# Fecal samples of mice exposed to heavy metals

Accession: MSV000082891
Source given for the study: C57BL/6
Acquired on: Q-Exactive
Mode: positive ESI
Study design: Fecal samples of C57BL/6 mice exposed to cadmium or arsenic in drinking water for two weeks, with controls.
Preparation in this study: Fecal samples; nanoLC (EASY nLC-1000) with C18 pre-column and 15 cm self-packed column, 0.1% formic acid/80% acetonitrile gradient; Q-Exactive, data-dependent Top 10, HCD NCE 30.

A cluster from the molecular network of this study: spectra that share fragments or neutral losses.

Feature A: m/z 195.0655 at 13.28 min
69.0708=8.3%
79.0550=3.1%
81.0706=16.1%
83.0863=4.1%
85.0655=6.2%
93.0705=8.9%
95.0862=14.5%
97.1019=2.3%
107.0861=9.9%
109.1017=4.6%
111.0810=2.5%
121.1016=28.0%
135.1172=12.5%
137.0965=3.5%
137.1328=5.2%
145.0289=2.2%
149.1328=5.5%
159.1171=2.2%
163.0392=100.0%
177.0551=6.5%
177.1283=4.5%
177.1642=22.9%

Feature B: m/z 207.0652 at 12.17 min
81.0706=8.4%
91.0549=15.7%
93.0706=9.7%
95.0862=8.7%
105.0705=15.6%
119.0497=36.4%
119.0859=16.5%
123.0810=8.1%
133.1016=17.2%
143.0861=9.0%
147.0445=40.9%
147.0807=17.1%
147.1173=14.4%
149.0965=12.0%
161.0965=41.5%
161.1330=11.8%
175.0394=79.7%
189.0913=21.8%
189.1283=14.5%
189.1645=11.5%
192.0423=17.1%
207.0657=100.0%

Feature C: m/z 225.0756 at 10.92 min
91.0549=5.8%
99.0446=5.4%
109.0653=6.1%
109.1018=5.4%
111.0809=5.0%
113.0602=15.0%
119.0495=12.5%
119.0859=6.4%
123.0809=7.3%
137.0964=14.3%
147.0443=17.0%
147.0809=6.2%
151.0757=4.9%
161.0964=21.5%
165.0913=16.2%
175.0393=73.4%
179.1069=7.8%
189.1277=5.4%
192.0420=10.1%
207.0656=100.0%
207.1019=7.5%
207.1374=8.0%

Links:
C vs B: delta m/z 18.0103, +H2O
B vs A: delta m/z 11.9997, +C

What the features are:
C: C11H12O5, [M+H]+: Sinapic acid or an isomer (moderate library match). COc1cc(C=CC(=O)O)cc(OC)c1O
B: Ion formula C11H11O4+; adduct and structure open.
A: Ion C10H11O4+, likely [M+H]+ of C10H10O4; structure open.
